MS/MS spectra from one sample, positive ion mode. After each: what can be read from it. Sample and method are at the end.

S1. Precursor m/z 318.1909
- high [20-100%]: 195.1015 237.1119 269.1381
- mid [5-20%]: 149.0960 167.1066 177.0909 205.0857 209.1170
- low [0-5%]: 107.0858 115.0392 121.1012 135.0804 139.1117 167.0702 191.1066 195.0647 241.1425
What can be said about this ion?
Likely formula C15H24O6 ([M+NH4]+, ion C15H28NO6+). Retention 539 s.
Peak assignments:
107.0858 C8H11+
149.0960 C10H13O+
167.1066 C10H15O2+
205.0857 C12H13O3+
209.1170 C12H17O3+
237.1119 C13H17O4+ loss of C2H11NO2
269.1381 C14H21O5+ loss of CH7NO

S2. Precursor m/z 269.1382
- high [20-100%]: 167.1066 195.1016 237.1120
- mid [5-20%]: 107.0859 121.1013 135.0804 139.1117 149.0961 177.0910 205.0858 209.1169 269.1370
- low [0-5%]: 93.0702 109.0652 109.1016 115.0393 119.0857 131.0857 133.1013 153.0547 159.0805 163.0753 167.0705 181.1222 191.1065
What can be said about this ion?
The ion is C14H21O5+. Retention 539 s.
Peak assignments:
107.0859 C8H11+
121.1013 C9H13+
135.0804 C9H11O+
139.1117 C9H15O+
149.0961 C10H13O+
167.1066 C10H15O2+
177.0910 C11H13O2+ loss of C3H8O3
195.1016 C11H15O3+ loss of C3H6O2
205.0858 C12H13O3+ loss of C2H8O2
209.1169 C12H17O3+ loss of C2H4O2
237.1120 C13H17O4+ loss of CH4O
269.1370 C14H21O5+ precursor

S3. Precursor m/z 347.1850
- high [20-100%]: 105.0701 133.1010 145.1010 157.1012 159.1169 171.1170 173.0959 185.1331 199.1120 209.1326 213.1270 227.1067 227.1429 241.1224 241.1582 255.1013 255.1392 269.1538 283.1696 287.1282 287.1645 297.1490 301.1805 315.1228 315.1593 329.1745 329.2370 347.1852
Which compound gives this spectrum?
The ion is C20H27O5+. Retention 538 s.
Peak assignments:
105.0701 C8H9+
133.1010 C10H13+
145.1010 C11H13+
157.1012 C12H13+
159.1169 C12H15+
171.1170 C13H15+
173.0959 C12H13O+
185.1331 C14H17+
199.1120 C14H15O+
209.1326 C16H17+
227.1067 C15H15O2+
227.1429 C16H19O+
241.1224 C16H17O2+
255.1392 C17H19O2+ loss of C3H8O3
269.1538 C18H21O2+ loss of C2H6O3
283.1696 C19H23O2+ loss of CH2O2 + H2O
287.1282 C17H19O4+ loss of C3H8O
287.1645 C18H23O3+ loss of C2H4O2
297.1490 C19H21O3+ loss of CH6O2
301.1805 C19H25O3+ loss of CH2O2
315.1593 C19H23O4+ loss of CH4O
329.1745 C20H25O4+ loss of H2O
347.1852 C20H27O5+ precursor

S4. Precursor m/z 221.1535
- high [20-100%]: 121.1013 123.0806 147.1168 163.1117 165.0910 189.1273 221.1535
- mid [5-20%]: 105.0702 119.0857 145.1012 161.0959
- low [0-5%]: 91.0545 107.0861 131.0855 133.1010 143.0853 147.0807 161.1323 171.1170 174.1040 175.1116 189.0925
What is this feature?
The ion is C14H21O2+. Retention 537 s.
Peak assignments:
105.0702 C8H9+
119.0857 C9H11+
121.1013 C9H13+
123.0806 C8H11O+ loss of C6H10O
131.0855 C10H11+ loss of C4H10O2
145.1012 C11H13+ loss of C3H8O2
147.1168 C11H15+ loss of C3H6O2
161.0959 C11H13O+ loss of C3H8O
161.1323 C12H17+ loss of C2H4O2
163.1117 C11H15O+ loss of C3H6O
165.0910 C10H13O2+ loss of C4H8
171.1170 C13H15+ loss of CH6O2
189.1273 C13H17O+ loss of CH4O
221.1535 C14H21O2+ precursor

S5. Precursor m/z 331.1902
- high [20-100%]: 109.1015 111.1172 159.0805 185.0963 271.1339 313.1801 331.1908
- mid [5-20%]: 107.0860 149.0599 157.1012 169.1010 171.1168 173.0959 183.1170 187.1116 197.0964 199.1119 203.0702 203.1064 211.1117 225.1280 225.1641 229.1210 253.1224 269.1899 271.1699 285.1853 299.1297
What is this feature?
The ion is C20H27O4+. Retention 537 s.
Peak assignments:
107.0860 C8H11+
109.1015 C8H13+
111.1172 C8H15+
149.0599 C9H9O2+
157.1012 C12H13+
159.0805 C11H11O+
169.1010 C13H13+
171.1168 C13H15+
173.0959 C12H13O+
183.1170 C14H15+
185.0963 C13H13O+
187.1116 C13H15O+
197.0964 C14H13O+
199.1119 C14H15O+
203.0702 C12H11O3+
203.1064 C13H15O2+
211.1117 C15H15O+
225.1280 C16H17O+
225.1641 C17H21+
253.1224 C17H17O2+ loss of C3H10O2
269.1899 C19H25O+ loss of CH2O3
271.1339 C17H19O3+ loss of C3H8O
271.1699 C18H23O2+ loss of C2H4O2
285.1853 C19H25O2+ loss of CH2O2
313.1801 C20H25O3+ loss of H2O
331.1908 C20H27O4+ precursor

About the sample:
Source given for the study: environmental samples
Instrument: Q Exactive
Extract: solid-phase extraction, PPL cartridge
Material: seawater dissolved organic matter
Setting: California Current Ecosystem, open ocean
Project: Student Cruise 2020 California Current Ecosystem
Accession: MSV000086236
